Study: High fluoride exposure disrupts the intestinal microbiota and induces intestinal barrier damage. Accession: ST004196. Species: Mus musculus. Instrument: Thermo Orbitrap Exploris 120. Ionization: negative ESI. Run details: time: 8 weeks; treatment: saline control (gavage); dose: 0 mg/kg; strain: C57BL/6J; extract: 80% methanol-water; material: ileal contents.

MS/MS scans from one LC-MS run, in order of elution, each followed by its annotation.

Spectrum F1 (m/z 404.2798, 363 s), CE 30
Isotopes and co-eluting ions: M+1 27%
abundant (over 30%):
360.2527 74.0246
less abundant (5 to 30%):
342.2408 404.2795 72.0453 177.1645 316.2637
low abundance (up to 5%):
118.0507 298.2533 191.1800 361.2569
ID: Composition C24H38NO4-; not identified further.
Peak assignments: m/z 404.2795 precursor; m/z 360.2527 C22H34NO3- (C2H4O lost); m/z 316.2637 C21H34NO- (C3H4O3 lost); m/z 298.2533 C21H32N-; m/z 177.1645 C13H21-; m/z 118.0507 C4H8NO3-; m/z 74.0246 C2H4NO2-; m/z 72.0453 C3H6NO-

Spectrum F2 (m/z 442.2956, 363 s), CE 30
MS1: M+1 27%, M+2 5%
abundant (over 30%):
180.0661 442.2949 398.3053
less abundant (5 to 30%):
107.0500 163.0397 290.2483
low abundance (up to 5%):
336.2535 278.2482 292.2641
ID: Composition C27H40NO4-; not identified further. Class: Carboxylic acids and derivatives.
Peak assignments: m/z 442.2949 precursor; m/z 398.3053 C26H40NO2- (CO2 lost); m/z 290.2483 C19H32NO-; m/z 180.0661 C9H10NO3-; m/z 163.0397 C9H7O3-; m/z 107.0500 C7H7O-

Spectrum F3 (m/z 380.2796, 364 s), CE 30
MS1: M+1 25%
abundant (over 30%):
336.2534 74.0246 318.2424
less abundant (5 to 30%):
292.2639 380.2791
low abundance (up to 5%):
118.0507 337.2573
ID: Composition C22H38NO4-; not identified further. Possibly formed in the source.
Peak assignments: m/z 380.2791 precursor; m/z 336.2534 C20H34NO3- (C2H4O lost); m/z 318.2424 C20H32NO2- (C2H6O2 lost); m/z 292.2639 C19H34NO- (C3H4O3 lost); m/z 74.0246 C2H4NO2-

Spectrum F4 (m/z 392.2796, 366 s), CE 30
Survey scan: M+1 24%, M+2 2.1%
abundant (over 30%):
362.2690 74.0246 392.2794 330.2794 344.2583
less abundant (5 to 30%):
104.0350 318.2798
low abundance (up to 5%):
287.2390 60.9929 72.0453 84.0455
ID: Ion C23H38NO4-, likely [M-H]- of C23H39NO4; structure open. Class: Carboxylic acids and derivatives.
Peak assignments: m/z 392.2794 precursor; m/z 362.2690 C22H36NO3- (CH2O lost); m/z 344.2583 C22H34NO2- (CH4O2 lost); m/z 330.2794 C22H36NO- (CH2O3 lost); m/z 318.2798 C21H36NO- (C2H2O3 lost); m/z 104.0350 C3H6NO3-; m/z 74.0246 C2H4NO2-

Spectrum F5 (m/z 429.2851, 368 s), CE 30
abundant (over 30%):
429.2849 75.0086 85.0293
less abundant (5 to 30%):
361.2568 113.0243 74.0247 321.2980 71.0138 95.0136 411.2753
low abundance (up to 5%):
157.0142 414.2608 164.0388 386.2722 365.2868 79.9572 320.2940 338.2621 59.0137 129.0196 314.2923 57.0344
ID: Ion C23H41O7-, likely [M-H]- of C23H42O7; structure open.
Peak assignments: m/z 429.2849 precursor; m/z 411.2753 C23H39O6- (H2O lost); m/z 157.0142 C6H5O5-; m/z 129.0196 C5H5O4-; m/z 113.0243 C5H5O3-; m/z 95.0136 C5H3O2-; m/z 85.0293 C4H5O2-; m/z 75.0086 C2H3O3-; m/z 71.0138 C3H3O2-; m/z 59.0137 C2H3O2-; m/z 57.0344 C3H5O-

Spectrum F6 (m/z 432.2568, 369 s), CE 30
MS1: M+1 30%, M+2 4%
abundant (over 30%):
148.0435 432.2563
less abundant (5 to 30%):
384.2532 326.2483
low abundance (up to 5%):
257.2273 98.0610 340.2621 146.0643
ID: Ion C25H38NO3S-, likely [M-H]- of C25H39NO3S; structure open. Class: Carboxylic acids and derivatives.
Peak assignments: m/z 432.2563 precursor; m/z 384.2532 C24H34NO3- (CH4S lost); m/z 326.2483 C22H32NO-; m/z 257.2273 C19H29-; m/z 148.0435 C5H10NO2S-

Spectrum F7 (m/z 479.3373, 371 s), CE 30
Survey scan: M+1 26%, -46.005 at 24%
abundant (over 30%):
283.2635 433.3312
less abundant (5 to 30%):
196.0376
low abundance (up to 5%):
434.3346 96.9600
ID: Ion formula probably C28H47O6-.
Peak assignments: m/z 433.3312 C27H45O4- (CH2O2 lost); m/z 283.2635 C18H35O2-

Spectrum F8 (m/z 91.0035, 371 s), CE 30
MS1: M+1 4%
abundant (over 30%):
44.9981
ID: Composition C2H3O4-; not identified further.
Peak assignments: m/z 44.9981 CHO2- (CH2O2 lost)

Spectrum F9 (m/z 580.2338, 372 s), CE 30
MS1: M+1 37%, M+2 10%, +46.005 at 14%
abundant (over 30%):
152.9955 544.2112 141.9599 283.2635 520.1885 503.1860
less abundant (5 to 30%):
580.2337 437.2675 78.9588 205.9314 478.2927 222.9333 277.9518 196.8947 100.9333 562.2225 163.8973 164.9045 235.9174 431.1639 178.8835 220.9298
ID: Not annotated.

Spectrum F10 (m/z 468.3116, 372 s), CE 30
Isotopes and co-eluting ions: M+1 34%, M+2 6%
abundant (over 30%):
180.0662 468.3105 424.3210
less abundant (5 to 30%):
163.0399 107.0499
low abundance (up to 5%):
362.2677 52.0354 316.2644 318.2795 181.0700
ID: Ion C29H42NO4-, likely [M-H]- of C29H43NO4; structure open.
Peak assignments: m/z 468.3105 precursor; m/z 424.3210 C28H42NO2- (CO2 lost); m/z 180.0662 C9H10NO3-; m/z 163.0399 C9H7O3-; m/z 107.0499 C7H7O-

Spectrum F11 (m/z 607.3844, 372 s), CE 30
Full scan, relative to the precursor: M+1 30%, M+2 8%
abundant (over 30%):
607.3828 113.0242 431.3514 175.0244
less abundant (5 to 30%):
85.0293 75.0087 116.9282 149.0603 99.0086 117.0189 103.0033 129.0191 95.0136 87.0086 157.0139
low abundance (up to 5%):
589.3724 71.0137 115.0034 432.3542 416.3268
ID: Composition C34H55O9-; not identified further.
Peak assignments: m/z 607.3828 precursor; m/z 589.3724 C34H53O8- (H2O lost); m/z 431.3514 C28H47O3-; m/z 175.0244 C6H7O6-; m/z 157.0139 C6H5O5-; m/z 149.0603 C9H9O2-; m/z 129.0191 C5H5O4-; m/z 117.0189 C4H5O4-; m/z 115.0034 C4H3O4-; m/z 113.0242 C5H5O3-; m/z 103.0033 C3H3O4-; m/z 99.0086 C4H3O3-; m/z 95.0136 C5H3O2-; m/z 87.0086 C3H3O3-; m/z 85.0293 C4H5O2-; m/z 75.0087 C2H3O3-; m/z 71.0137 C3H3O2-

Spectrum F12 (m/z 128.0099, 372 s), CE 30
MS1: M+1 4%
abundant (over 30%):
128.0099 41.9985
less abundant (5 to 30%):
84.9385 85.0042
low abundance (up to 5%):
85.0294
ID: Composition C3H2N3O3-; not identified further.
Peak assignments: m/z 128.0099 precursor; m/z 85.0042 C2HN2O2- (HNCO lost); m/z 41.9985 CNO- (C2H2N2O2 lost)

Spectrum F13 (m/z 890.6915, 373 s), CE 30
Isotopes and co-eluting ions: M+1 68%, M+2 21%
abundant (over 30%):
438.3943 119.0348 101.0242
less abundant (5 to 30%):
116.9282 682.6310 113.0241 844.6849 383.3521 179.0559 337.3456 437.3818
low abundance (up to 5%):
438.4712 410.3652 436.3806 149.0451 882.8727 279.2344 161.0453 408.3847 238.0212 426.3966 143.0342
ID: Composition C49H96NO12-; not identified further.
Peak assignments: m/z 844.6849 C48H94NO10- (CH2O2 lost); m/z 438.3943 C27H52NO3-; m/z 383.3521 C24H47O3-; m/z 179.0559 C6H11O6-; m/z 119.0348 C4H7O4-; m/z 113.0241 C5H5O3-; m/z 101.0242 C4H5O3-

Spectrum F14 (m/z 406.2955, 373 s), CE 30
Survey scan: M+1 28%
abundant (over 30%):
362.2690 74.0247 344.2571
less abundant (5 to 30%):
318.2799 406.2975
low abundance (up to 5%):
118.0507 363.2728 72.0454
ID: Ion C24H40NO4-, likely [M-H]- of C24H41NO4; structure open. Class: Carboxylic acids and derivatives.
Peak assignments: m/z 406.2975 precursor; m/z 362.2690 C22H36NO3- (C2H4O lost); m/z 318.2799 C21H36NO- (C3H4O3 lost); m/z 74.0247 C2H4NO2-

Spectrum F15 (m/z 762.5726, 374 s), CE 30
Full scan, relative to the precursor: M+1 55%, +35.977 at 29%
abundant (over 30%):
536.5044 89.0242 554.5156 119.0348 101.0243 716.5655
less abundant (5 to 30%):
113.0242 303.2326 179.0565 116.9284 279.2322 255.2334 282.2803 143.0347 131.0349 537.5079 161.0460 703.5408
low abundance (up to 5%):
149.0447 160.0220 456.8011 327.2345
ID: Composition C41H80NO11-; not identified further.
Peak assignments: m/z 716.5655 C40H78NO9- (CH2O2 lost); m/z 554.5156 C34H68NO4-; m/z 536.5044 C34H66NO3-; m/z 303.2326 C20H31O2-; m/z 282.2803 C18H36NO-; m/z 279.2322 C18H31O2-; m/z 255.2334 C16H31O2-; m/z 179.0565 C6H11O6-; m/z 161.0460 C6H9O5-; m/z 149.0447 C5H9O5-; m/z 143.0347 C6H7O4-; m/z 131.0349 C5H7O4-; m/z 119.0348 C4H7O4-; m/z 113.0242 C5H5O3-; m/z 101.0243 C4H5O3-; m/z 89.0242 C3H5O3-

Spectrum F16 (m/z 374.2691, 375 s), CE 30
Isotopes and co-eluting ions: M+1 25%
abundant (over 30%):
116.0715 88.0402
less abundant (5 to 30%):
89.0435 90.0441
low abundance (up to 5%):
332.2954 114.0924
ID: Composition C23H36NO3-; not identified further.
Peak assignments: m/z 116.0715 C5H10NO2-; m/z 88.0402 C3H6NO2-

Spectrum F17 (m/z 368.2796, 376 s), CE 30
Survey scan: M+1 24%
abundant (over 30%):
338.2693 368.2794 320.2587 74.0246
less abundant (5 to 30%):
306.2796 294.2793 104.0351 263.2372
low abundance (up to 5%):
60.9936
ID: Ion C21H38NO4-, likely [M-H]- of C21H39NO4; structure open.
Peak assignments: m/z 368.2794 precursor; m/z 338.2693 C20H36NO3- (CH2O lost); m/z 320.2587 C20H34NO2- (CH4O2 lost); m/z 306.2796 C20H36NO- (CH2O3 lost); m/z 294.2793 C19H36NO- (C2H2O3 lost); m/z 263.2372 C18H31O-; m/z 104.0351 C3H6NO3-; m/z 74.0246 C2H4NO2-

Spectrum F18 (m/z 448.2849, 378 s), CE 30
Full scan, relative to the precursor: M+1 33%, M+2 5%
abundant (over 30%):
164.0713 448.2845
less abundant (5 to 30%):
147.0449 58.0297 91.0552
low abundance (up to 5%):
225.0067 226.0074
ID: Composition C29H38NO3-; not identified further.
Peak assignments: m/z 448.2845 precursor; m/z 164.0713 C9H10NO2-; m/z 147.0449 C9H7O2-; m/z 91.0552 C7H7-; m/z 58.0297 C2H4NO-

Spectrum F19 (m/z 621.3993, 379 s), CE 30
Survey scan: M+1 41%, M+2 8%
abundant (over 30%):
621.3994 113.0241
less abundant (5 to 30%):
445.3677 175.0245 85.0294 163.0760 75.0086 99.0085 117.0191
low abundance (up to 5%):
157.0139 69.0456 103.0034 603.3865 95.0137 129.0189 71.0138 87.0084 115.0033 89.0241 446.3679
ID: Composition C35H57O9-; not identified further.
Peak assignments: m/z 621.3994 precursor; m/z 445.3677 C29H49O3-; m/z 175.0245 C6H7O6-; m/z 163.0760 C10H11O2-; m/z 157.0139 C6H5O5-; m/z 129.0189 C5H5O4-; m/z 117.0191 C4H5O4-; m/z 115.0033 C4H3O4-; m/z 113.0241 C5H5O3-; m/z 103.0034 C3H3O4-; m/z 99.0085 C4H3O3-; m/z 95.0137 C5H3O2-; m/z 87.0084 C3H3O3-; m/z 85.0294 C4H5O2-; m/z 75.0086 C2H3O3-; m/z 71.0138 C3H3O2-

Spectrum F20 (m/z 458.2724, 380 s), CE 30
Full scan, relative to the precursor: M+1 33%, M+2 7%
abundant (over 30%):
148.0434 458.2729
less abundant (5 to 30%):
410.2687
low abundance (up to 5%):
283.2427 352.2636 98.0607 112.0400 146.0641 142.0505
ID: Ion formula probably C27H40NO3S-.
Peak assignments: m/z 458.2729 precursor; m/z 410.2687 C26H36NO3- (CH4S lost); m/z 283.2427 C21H31-; m/z 148.0434 C5H10NO2S-

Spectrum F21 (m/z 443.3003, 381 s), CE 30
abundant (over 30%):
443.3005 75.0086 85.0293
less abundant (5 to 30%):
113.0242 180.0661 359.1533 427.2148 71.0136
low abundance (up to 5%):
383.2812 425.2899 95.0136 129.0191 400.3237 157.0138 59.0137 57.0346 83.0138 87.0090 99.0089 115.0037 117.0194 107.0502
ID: Ion C24H43O7-, likely [M-H]- of C24H44O7; structure open.
Candidates for C24H44O7 [M-H]-, with the chance of each: CCCCCCCCC=CCCCCCCCCOC1OC(C(=O)O)C(O)C(O)C1O (in silico) (0.15); not listed (0.85)
Peak assignments: m/z 443.3005 precursor; m/z 425.2899 C24H41O6- (H2O lost); m/z 157.0138 C6H5O5-; m/z 129.0191 C5H5O4-; m/z 113.0242 C5H5O3-; m/z 95.0136 C5H3O2-; m/z 85.0293 C4H5O2-; m/z 83.0138 C4H3O2-; m/z 75.0086 C2H3O3-; m/z 71.0136 C3H3O2-; m/z 59.0137 C2H3O2-; m/z 57.0346 C3H5O-

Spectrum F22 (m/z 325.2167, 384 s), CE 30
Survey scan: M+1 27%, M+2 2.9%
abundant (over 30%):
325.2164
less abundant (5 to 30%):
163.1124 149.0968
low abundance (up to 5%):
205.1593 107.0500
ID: Ion C22H29O2-, likely [M-H]- of C22H30O2; structure open.
Candidates for C22H30O2 [M-H]-, with the chance of each: Cc1cc(Cc2cc(C)cc(C(C)(C)C)c2O)c(O)c(C(C)C)c1 (0.15); 2,4-ditert-butyl-6-[(2-hydroxy-5-methylphenyl)methyl]phenol, Cc1ccc(O)c(Cc2cc(C(C)(C)C)cc(C(C)(C)C)c2O)c1 (0.06); 2,6-ditert-butyl-4-[(2-hydroxy-5-methylphenyl)methyl]phenol, Cc1ccc(O)c(Cc2cc(C(C)(C)C)c(O)c(C(C)(C)C)c2)c1 (0.03); not listed (0.76)
Peak assignments: m/z 325.2164 precursor; m/z 205.1593 C14H21O-; m/z 163.1124 C11H15O-; m/z 149.0968 C10H13O-; m/z 107.0500 C7H7O-

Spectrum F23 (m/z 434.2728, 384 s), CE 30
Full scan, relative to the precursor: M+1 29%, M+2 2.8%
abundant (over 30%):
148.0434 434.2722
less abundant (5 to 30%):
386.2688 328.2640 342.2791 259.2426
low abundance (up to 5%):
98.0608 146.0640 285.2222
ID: Composition C25H40NO3S-; not identified further. Class: Carboxylic acids and derivatives.
Peak assignments: m/z 434.2722 precursor; m/z 386.2688 C24H36NO3- (CH4S lost); m/z 342.2791 C23H36NO- (C2H4O2S lost); m/z 328.2640 C22H34NO-; m/z 259.2426 C19H31-; m/z 148.0434 C5H10NO2S-

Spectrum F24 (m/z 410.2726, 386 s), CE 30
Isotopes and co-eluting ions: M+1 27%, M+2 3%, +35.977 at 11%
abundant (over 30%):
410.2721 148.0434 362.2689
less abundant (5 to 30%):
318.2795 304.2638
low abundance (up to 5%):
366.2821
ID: Composition C23H40NO3S-; not identified further.
Peak assignments: m/z 410.2721 precursor; m/z 366.2821 C22H40NOS- (CO2 lost); m/z 362.2689 C22H36NO3- (CH4S lost); m/z 318.2795 C21H36NO- (C2H4O2S lost); m/z 304.2638 C20H34NO-; m/z 148.0434 C5H10NO2S-

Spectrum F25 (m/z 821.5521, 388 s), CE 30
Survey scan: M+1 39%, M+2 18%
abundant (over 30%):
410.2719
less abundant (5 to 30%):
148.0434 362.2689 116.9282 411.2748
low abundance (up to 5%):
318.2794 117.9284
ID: Composition C46H81N2O6S2-; not identified further. Another ion of the same compound would help confirm this.
Peak assignments: m/z 362.2689 C22H36NO3-; m/z 148.0434 C5H10NO2S-
